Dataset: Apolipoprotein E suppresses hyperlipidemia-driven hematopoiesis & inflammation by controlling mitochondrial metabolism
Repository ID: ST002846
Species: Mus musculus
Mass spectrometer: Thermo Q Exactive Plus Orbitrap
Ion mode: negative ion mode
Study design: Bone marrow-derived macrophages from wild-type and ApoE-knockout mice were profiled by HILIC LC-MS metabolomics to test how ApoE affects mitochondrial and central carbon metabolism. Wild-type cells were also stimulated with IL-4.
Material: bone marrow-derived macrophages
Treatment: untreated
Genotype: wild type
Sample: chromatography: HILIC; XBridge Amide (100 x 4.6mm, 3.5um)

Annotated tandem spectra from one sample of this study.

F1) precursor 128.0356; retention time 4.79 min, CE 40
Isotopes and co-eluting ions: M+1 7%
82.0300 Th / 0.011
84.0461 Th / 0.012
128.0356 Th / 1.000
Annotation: The ion is C5H6NO3-. Class: Carboxylic acids and derivatives.

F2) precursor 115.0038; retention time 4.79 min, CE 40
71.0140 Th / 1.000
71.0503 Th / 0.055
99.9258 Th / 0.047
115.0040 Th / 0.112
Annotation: Ion C4H3O4-, likely [M-H]- of C4H4O4; structure open.
Ranked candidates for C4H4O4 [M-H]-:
  Fumaric acid, O=C(O)C=CC(=O)O (0.19)
  3-hydroxy-4-oxobut-2-enoic acid, O=CC(O)=CC(=O)O (0.07)
  2-oxooxetane-3-carboxylic acid, O=C(O)C1COC1=O (0.03)
  something else (0.71)

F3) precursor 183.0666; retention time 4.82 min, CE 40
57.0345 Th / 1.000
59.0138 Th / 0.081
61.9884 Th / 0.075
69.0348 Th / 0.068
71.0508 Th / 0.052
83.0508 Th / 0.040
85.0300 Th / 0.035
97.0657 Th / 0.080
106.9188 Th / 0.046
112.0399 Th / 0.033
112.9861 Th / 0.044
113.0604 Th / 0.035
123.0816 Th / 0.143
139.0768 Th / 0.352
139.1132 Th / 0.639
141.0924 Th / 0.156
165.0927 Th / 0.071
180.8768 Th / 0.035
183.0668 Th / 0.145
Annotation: The ion is C9H11O4-.

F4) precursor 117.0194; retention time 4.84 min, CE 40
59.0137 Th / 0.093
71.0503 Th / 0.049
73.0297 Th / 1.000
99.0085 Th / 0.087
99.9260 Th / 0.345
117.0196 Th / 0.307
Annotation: Main product ions: 99.0085 C4H3O3-, 73.0297 C3H5O2-, 59.0137 C2H3O2-. The ion is C4H5O4-.

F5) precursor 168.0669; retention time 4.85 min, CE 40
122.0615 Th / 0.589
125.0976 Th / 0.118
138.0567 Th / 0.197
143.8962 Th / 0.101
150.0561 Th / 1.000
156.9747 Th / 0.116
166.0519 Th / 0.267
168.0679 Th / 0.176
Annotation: The ion is C8H10NO3-.

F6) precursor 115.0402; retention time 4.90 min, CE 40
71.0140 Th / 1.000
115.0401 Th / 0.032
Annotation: Ion C5H7O3-, likely [M-H]- of C5H8O3; structure open.
Ranked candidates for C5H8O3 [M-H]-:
  2-Oxopentanoic acid, CCCC(=O)C(=O)O (0.34)
  Hydroxyethyl acrylate, C=CC(=O)OCCO (0.09)
  4-hydroxy-3-methylbut-2-enoic acid, CC(=CC(=O)O)CO (0.06)
  something else (0.51)

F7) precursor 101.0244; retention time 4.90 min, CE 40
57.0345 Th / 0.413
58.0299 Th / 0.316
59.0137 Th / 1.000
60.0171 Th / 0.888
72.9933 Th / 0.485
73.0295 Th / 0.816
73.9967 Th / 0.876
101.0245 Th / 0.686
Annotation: Peaks explained: 73.0295 C3H5O2-, 72.9933 C2HO3-, 59.0137 C2H3O2-, 57.0345 C3H5O-. The ion is C4H5O3-.

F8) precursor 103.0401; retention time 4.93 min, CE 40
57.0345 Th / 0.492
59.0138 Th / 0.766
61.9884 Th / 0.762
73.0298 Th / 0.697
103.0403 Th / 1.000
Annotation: Peaks explained: 73.0298 C3H5O2-, 59.0138 C2H3O2-, 57.0345 C3H5O-. The ion is C4H7O3-.

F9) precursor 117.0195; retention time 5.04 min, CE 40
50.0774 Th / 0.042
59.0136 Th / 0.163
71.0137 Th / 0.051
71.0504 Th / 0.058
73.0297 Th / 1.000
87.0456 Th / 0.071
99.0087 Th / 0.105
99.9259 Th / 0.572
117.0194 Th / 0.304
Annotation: The ion is C4H5O4-.

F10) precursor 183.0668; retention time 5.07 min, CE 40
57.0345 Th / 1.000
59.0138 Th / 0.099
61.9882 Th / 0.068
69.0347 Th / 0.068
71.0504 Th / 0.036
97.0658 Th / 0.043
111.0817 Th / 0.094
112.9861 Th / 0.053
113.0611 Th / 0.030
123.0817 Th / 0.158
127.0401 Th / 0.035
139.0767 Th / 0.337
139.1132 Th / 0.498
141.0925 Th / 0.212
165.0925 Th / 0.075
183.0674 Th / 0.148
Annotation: Fragment formulas: 139.0767 C8H11O2-, 57.0345 C3H5O-. The ion is C9H11O4-.

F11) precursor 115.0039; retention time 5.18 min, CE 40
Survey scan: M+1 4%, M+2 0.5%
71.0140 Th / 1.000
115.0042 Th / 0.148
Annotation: Ion C4H3O4-, likely [M-H]- of C4H4O4; structure open.
Ranked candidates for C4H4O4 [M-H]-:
  Fumaric acid, O=C(O)C=CC(=O)O (0.47)
  2-methyl-3-oxooxirane-2-carboxylic acid, CC1(C(=O)O)OC1=O (0.07)
  3-hydroxy-4-oxobut-2-enoic acid, O=CC(O)=CC(=O)O (0.06)
  something else (0.40)

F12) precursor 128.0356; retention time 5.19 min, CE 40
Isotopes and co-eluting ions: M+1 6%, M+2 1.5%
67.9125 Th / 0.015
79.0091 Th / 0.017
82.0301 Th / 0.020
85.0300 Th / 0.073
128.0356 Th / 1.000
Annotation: The ion is C5H6NO3-.

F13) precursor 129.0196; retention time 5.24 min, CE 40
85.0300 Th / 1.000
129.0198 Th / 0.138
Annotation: Ion C5H5O4-, likely [M-H]- of C5H6O4; structure open.
Ranked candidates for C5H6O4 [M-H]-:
  Citraconic acid, CC(=CC(=O)O)C(=O)O (0.21)
  2-methyl-3,4-dioxobutanoic acid, CC(C(=O)O)C(=O)C=O (0.07)
  O=C1CCC(C(=O)O)O1 (0.04)
  2,5-dioxopentanoic acid, O=CCCC(=O)C(=O)O (0.04)
  something else (0.64)

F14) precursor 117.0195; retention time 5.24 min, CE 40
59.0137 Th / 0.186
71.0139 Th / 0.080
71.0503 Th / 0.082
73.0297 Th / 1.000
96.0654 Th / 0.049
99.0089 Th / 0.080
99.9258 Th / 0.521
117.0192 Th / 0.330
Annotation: Peaks explained: 73.0297 C3H5O2-, 59.0137 C2H3O2-. The ion is C4H5O4-.

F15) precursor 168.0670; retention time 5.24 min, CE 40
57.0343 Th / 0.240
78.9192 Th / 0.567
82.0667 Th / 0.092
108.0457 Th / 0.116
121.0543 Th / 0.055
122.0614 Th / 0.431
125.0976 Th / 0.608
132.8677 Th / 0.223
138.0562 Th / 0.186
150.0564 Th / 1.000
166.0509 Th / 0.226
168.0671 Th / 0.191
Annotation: Main product ions: 150.0564 C8H8NO2-, 122.0614 C7H8NO-. The ion is C8H10NO3-.

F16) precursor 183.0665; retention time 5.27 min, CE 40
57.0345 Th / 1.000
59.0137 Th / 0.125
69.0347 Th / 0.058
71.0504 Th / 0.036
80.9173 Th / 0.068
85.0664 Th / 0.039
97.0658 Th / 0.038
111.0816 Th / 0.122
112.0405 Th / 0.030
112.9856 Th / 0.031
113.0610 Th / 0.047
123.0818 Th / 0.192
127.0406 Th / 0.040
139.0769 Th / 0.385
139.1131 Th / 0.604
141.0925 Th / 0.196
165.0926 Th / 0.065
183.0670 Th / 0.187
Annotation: Fragment formulas: 139.0769 C8H11O2-, 59.0137 C2H3O2-, 57.0345 C3H5O-. The ion is C9H11O4-.

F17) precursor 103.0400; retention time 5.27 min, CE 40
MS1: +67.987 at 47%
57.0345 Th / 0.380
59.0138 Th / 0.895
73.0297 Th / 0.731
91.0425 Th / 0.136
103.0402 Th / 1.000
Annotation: The ion is C4H7O3-. Class: Organooxygen compounds.

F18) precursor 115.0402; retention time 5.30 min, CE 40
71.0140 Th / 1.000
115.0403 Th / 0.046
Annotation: Ion C5H7O3-, likely [M-H]- of C5H8O3; structure open.
Ranked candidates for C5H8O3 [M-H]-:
  3-ethenoxypropanoic acid, C=COCCC(=O)O (0.06)
  3-hydroxycyclobutane-1-carboxylic acid, O=C(O)C1CC(O)C1 (0.05)
  4-methyloxetane-2-carboxylic acid, CC1CC(C(=O)O)O1 (0.04)
  3-hydroxy-2-methylidenebutanoic acid, C=C(C(=O)O)C(C)O (0.03)
  something else (0.82)

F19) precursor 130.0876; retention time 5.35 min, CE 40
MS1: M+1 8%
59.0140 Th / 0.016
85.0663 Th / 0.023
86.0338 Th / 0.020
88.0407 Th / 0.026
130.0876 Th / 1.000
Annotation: Ion C6H12NO2-, likely [M-H]- of C6H13NO2; structure open.

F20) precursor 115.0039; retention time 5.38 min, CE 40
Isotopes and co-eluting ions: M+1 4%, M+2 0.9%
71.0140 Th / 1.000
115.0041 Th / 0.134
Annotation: The ion is C4H3O4-.
Ranked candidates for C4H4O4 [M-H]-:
  Fumaric acid, O=C(O)C=CC(=O)O (0.15)
  something else (0.85)

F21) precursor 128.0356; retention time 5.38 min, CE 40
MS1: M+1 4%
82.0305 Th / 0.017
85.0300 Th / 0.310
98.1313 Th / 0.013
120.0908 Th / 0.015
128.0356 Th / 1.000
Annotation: The ion is C5H6NO3-.

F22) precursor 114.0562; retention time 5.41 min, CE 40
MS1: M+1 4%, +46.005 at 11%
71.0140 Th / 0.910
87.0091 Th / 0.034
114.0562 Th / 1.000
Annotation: Ion C5H8NO2-, likely [M-H]- of C5H9NO2; structure open.
Ranked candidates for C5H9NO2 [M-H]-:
  3-aminocyclobutane-1-carboxylic acid, NC1CC(C(=O)O)C1 (0.12)
  4-methylazetidine-2-carboxylic acid, CC1CC(C(=O)O)N1 (0.05)
  1-methylazetidine-2-carboxylic acid, CN1CCC1C(=O)O (0.04)
  2-aminocyclobutane-1-carboxylic acid, NC1CCC1C(=O)O (0.04)
  something else (0.75)
